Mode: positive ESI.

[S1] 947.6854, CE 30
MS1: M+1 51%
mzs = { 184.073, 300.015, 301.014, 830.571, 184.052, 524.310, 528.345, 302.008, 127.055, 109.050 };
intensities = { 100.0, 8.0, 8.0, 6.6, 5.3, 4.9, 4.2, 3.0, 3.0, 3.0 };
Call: No confident match or formula. Retention 8.4 min.

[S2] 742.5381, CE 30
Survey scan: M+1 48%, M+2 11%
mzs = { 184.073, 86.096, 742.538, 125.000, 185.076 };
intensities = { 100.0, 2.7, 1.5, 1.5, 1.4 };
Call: Likely formula C41H76NO8P ([M+H]+, ion C41H77NO8P+). Confidence 0.98. Retention 8.5 min.
Assigned peaks: m/z 742.538 precursor; m/z 184.073 C5H15NO4P+

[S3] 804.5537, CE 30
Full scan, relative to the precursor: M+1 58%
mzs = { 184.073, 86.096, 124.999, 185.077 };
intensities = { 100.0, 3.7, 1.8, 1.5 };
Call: [M+H]+ of PC 38:7, C46H78NO8P. Confidence 1.00. Retention 8.5 min.
Assigned peaks: m/z 184.073 C5H15NO4P+

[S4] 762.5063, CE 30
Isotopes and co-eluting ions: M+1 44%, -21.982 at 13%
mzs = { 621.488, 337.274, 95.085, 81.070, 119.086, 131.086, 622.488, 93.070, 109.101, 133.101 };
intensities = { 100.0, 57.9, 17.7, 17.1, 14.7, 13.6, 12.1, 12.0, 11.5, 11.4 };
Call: The ion is C43H73NO8P+. Confidence 1.00. Retention 8.5 min.
Assigned peaks: m/z 621.488 C41H65O4+; m/z 337.274 C21H37O3+; m/z 133.101 C10H13+; m/z 131.086 C10H11+; m/z 119.086 C9H11+; m/z 109.101 C8H13+; m/z 95.085 C7H11+; m/z 93.070 C7H9+; m/z 81.070 C6H9+

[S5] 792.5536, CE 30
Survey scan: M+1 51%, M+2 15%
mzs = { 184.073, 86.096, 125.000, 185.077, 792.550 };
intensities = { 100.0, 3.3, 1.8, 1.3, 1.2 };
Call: Tentative composition C45H79NO8P+. Retention 8.5 min.
Assigned peaks: m/z 792.550 precursor; m/z 184.073 C5H15NO4P+

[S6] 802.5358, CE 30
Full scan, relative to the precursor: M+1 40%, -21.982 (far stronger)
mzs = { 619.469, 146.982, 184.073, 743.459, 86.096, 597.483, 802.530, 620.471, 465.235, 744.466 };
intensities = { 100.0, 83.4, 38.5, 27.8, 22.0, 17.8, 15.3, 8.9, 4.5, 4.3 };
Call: Likely formula C44H78NO8P ([M+Na]+, ion C44H78NNaO8P+). Confidence 0.95. Retention 8.5 min.
Assigned peaks: m/z 802.530 precursor; m/z 743.459 C41H69NaO8P+; m/z 146.982 C2H5NaO4P+; m/z 86.096 C5H12N+

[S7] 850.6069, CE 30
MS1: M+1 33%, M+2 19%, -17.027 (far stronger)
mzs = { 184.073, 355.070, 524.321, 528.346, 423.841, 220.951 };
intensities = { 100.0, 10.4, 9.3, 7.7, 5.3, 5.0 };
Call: Unassigned. Retention 8.5 min.

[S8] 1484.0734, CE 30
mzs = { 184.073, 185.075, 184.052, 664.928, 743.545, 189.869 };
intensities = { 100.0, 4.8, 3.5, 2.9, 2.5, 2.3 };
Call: Unassigned. Retention 8.5 min.

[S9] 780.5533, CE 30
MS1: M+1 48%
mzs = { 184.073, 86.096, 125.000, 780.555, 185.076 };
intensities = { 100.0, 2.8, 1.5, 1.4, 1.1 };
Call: Likely formula C44H78NO8P ([M+H]+, ion C44H79NO8P+). Confidence 1.00. Retention 8.5 min.
Assigned peaks: m/z 780.555 precursor; m/z 184.073 C5H15NO4P+

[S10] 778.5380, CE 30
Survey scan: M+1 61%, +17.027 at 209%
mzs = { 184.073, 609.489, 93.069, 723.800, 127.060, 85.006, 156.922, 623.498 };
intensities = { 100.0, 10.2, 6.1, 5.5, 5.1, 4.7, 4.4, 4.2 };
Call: PC 36:6, C44H76NO8P, [M+H]+; phosphatidylcholine by its class-specific fragments. Sum composition; the individual chains are not resolved. Retention 8.5 min.
Assigned peaks: m/z 609.489 C43H63NO+•; m/z 184.073 C5H15NO4P+; m/z 93.069 C7H9+

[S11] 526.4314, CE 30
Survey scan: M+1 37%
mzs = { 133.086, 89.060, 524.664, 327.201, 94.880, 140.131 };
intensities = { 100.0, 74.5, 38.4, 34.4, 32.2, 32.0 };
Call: Likely formula C27H56O8 ([M+NH4]+, ion C27H60NO8+). Confidence 0.94. Retention 8.5 min.
Chance of each structure for C27H56O8 [M+NH4]+: CCCCCCCCCCCCCOCCOCCOCCOCCOCCOCCOCCO, p=0.30; CC(C)CCCCCCCCCCOCCOCCOCCOCCOCCOCCOCCO, p=0.07; CCCCCCCCCCCC(C)OCCOCCOCCOCCOCCOCCOCCO (in silico), p=0.04; none of these, p=0.59
Assigned peaks: m/z 327.201 C14H31O8+

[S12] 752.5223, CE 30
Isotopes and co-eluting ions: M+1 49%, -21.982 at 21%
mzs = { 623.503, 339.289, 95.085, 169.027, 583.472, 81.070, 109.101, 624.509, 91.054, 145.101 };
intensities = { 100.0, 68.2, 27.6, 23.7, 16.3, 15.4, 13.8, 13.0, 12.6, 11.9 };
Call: The ion is C42H75NO8P+. Confidence 1.00. Retention 8.5 min.
Assigned peaks: m/z 623.503 C41H67O4+; m/z 583.472 C38H63O4+; m/z 339.289 C21H39O3+; m/z 169.027 C4H10O5P+; m/z 145.101 C11H13+; m/z 109.101 C8H13+; m/z 95.085 C7H11+; m/z 91.054 C7H7+; m/z 81.070 C6H9+

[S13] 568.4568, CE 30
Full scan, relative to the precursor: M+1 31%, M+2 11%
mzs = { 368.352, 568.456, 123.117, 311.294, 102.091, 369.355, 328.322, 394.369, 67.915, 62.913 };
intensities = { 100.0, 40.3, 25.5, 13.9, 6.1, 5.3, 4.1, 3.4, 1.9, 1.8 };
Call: Tentative composition C33H62NO6+. Confidence 0.85. Retention 8.5 min.
Assigned peaks: m/z 568.456 precursor; m/z 368.352 C23H46NO2+; m/z 311.294 C20H39O2+; m/z 123.117 C9H15+; m/z 102.091 C5H12NO+

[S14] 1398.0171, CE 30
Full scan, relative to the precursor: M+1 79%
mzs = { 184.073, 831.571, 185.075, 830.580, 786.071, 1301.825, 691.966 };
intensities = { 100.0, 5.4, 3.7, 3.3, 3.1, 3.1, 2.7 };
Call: Not annotated. Retention 8.5 min.

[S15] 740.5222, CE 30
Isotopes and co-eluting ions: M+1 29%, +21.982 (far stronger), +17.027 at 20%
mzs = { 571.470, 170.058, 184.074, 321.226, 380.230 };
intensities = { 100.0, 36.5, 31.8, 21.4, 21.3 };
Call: The ion is C41H75NO8P+. Confidence 0.93. Retention 8.5 min.
Assigned peaks: m/z 571.470 C37H63O4+; m/z 184.074 C5H15NO4P+; m/z 170.058 C4H13NO4P+

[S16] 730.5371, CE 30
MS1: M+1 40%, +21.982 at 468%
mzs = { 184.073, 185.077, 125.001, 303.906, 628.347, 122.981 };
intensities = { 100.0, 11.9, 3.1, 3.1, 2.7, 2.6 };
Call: PC 32:2, C40H76NO8P, [M+H]+; phosphatidylcholine by its class-specific fragments. Retention 8.5 min.
Assigned peaks: m/z 184.073 C5H15NO4P+

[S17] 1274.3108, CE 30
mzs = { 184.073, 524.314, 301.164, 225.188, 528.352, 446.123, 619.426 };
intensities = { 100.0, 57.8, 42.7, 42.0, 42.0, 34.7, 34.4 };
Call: No confident match or formula. Retention 8.6 min.

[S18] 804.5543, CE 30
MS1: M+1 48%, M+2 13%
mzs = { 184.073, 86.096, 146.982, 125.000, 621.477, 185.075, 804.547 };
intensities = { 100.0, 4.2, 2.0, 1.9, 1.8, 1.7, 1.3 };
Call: [M+H]+ of PC 38:7, C46H78NO8P. Confidence 1.00. Retention 8.6 min.
Assigned peaks: m/z 804.547 precursor; m/z 184.073 C5H15NO4P+; m/z 86.096 C5H12N+

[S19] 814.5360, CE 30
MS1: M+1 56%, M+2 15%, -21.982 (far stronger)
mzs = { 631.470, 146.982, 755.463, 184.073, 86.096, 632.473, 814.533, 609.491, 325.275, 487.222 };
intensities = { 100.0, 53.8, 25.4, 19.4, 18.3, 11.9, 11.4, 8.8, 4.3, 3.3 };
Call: Likely formula C45H78NO8P ([M+Na]+, ion C45H78NNaO8P+). Likely class: Glycerophospholipids. Confidence 0.99. Retention 8.6 min.
Assigned peaks: m/z 814.533 precursor; m/z 146.982 C2H5NaO4P+; m/z 86.096 C5H12N+

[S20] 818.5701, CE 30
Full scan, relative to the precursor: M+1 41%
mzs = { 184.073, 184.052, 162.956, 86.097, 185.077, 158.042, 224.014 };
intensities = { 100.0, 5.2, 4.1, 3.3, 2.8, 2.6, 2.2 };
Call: The ion is C47H81NO8P+. Likely class: Glycerophospholipids. Confidence 0.94. Retention 8.6 min.
Assigned peaks: m/z 184.073 C5H15NO4P+

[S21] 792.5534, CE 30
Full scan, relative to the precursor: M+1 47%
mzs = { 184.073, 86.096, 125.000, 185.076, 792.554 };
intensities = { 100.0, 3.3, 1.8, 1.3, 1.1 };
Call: Tentative composition C45H79NO8P+. Retention 8.6 min.
Assigned peaks: m/z 792.554 precursor; m/z 184.073 C5H15NO4P+

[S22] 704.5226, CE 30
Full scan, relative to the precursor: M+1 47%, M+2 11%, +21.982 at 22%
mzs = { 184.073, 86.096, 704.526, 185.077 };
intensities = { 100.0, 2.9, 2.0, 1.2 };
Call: [M+H]+ of PC 30:1, C38H74NO8P. Confidence 0.98. Retention 8.6 min.
Assigned peaks: m/z 704.526 precursor; m/z 184.073 C5H15NO4P+

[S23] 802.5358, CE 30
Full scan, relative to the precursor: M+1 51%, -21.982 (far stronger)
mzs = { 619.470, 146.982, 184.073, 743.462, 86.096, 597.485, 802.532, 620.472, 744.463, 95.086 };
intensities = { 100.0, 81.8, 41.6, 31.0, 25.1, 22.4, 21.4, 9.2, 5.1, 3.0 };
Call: Likely formula C44H78NO8P ([M+Na]+, ion C44H78NNaO8P+). Confidence 0.95. Retention 8.6 min.
Assigned peaks: m/z 802.532 precursor; m/z 743.462 C41H69NaO8P+; m/z 146.982 C2H5NaO4P+; m/z 86.096 C5H12N+

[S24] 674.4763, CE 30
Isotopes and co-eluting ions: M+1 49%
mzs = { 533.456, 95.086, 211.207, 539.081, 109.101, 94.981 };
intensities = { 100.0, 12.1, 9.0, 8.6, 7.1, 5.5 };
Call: Lipid: PE 31:2 (C36H68NO8P, [M+H]+). Retention 8.6 min.
Assigned peaks: m/z 533.456 C34H61O4+; m/z 109.101 C8H13+; m/z 95.086 C7H11+

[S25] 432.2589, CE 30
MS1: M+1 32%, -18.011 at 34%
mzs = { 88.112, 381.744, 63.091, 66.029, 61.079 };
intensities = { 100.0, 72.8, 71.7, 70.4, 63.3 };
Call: Not annotated. Retention 8.6 min.

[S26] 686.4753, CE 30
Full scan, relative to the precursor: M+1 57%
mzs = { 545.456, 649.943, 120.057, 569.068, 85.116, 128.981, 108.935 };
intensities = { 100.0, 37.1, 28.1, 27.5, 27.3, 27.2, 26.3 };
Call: phosphatidylethanolamine; PE 32:3; C37H68NO8P; [M+H]+. Sum composition; the individual chains are not resolved. Retention 8.6 min.
Assigned peaks: m/z 545.456 C35H61O4+; m/z 128.981 C4HO5+

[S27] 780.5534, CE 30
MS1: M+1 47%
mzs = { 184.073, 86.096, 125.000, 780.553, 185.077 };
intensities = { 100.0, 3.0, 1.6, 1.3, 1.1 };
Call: Likely formula C44H78NO8P ([M+H]+, ion C44H79NO8P+). Confidence 1.00. Retention 8.6 min.
Assigned peaks: m/z 780.553 precursor; m/z 184.073 C5H15NO4P+

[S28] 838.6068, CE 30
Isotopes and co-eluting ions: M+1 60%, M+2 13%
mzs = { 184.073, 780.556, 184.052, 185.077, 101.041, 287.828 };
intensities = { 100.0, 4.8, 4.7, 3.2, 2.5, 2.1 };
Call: No annotation. Retention 8.6 min.

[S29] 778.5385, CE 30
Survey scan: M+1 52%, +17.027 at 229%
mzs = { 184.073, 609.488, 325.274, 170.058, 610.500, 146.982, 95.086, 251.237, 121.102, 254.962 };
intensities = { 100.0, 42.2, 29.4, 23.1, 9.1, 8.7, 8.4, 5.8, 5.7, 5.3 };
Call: Tentative composition C44H77NO8P+. Retention 8.6 min.
Assigned peaks: m/z 609.488 C40H65O4+; m/z 325.274 C20H37O3+; m/z 251.237 C17H31O+; m/z 184.073 C5H15NO4P+; m/z 170.058 C4H13NO4P+; m/z 121.102 C9H13+; m/z 95.086 C7H11+

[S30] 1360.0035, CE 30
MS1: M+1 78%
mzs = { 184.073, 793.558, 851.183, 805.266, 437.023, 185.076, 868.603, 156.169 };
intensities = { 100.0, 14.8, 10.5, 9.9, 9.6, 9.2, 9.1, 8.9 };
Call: Unassigned. Retention 8.6 min.

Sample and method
Organism or sample type: Caenorhabditis elegans
Instrument: Thermo Orbitrap ID-X Tribrid
Time: day 1 adult
Medium: NGM plates with OP50, 51 mM NaCl
Method: positive mode lipidomics, C18
Material: whole worms (day 1 adults)
Genotype: wild type
Sample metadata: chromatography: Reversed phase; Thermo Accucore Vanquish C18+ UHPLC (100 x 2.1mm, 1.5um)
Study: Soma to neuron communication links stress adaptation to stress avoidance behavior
